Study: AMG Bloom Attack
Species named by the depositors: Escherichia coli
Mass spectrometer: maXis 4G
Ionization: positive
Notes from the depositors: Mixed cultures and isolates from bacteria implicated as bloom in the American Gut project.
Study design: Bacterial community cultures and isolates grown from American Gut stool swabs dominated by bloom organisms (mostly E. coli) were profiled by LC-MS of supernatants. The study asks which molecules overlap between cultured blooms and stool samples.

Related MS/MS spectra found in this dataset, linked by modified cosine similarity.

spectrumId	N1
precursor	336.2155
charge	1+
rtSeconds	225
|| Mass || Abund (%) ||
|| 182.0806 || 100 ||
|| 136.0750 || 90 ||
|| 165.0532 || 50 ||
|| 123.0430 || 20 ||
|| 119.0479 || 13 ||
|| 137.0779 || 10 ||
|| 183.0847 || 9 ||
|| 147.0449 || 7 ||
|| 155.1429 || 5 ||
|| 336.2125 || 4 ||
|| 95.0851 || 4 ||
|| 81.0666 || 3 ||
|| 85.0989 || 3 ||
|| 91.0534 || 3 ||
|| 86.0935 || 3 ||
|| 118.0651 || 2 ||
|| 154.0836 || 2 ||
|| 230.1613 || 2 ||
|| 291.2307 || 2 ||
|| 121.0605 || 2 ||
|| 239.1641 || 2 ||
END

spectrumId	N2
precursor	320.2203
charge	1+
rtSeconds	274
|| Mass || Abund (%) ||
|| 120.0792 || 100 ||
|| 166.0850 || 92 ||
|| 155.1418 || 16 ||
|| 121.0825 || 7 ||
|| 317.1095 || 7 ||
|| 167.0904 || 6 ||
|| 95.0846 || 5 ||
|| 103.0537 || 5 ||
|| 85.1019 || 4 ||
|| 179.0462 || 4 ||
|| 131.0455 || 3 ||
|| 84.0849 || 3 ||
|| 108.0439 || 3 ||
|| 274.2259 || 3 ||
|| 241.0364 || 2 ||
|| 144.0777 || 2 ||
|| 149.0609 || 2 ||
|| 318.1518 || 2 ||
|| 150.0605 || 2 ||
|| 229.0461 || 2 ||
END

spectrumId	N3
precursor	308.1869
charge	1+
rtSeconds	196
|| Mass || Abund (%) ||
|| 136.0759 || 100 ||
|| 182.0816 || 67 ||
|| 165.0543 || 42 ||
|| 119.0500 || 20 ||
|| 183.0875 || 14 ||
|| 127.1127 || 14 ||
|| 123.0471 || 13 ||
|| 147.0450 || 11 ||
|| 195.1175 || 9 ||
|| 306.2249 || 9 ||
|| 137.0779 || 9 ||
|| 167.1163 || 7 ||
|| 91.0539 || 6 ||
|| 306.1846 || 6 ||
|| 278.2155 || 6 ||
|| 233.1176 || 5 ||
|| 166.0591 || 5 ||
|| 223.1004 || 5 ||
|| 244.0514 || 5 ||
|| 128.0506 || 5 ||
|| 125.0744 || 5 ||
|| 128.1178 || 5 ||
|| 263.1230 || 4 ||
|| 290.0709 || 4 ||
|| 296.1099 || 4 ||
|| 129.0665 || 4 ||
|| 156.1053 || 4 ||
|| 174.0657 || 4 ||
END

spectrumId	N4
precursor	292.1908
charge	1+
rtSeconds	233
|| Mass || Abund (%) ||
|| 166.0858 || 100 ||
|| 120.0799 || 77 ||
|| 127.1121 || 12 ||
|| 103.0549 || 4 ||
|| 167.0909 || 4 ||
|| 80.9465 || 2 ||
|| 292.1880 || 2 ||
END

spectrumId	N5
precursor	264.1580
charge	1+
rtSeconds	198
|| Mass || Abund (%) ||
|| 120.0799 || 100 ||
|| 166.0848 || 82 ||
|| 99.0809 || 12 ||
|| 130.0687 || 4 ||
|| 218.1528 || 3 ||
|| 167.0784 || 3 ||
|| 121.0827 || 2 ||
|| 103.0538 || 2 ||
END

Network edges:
N2 - N4: 28.0295 (+C2H4)
N2 - N5: 56.0623 (+C4H8)
N1 - N2: 15.9952 (+O)
N1 - N3: 28.0287 (+C2H4)

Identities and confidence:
N2: Formula C19H29NO3, ion [M+H]+. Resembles Phe-C10:0 (CCCCCCCCCC(=O)NC(Cc1ccccc1)C(=O)O) but not peak for peak; possibly an isomer.
N4: C17H25NO3, [M+H]+: Phe-C8:0 or an isomer (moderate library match). CCCCCCCC(=O)NC(Cc1ccccc1)C(=O)O
N5: [M+H]+, C15H21NO3, CCCCCC(=O)NC(Cc1ccccc1)C(=O)O, Phe-C6:0 [level 2]
N1: Characteristic ions: 136.0750 tyrosine immonium. C10:0 N-Acyl Tyrosine, C19H29NO4, [M+H]+, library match (level 2). SMILES CCCCCCCCCC(=O)NC(Cc1ccc(O)cc1)C(=O)O. Class: Carboxylic acids and derivatives.
N3: Marker ions: 136.0759 tyrosine immonium. [M+H]+ of C17H25NO4. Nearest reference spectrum Tyr-C8:0, CCCCCCCC(=O)NC(Cc1ccc(O)cc1)C(=O)O; the fit is partial, so an isomer is as likely.
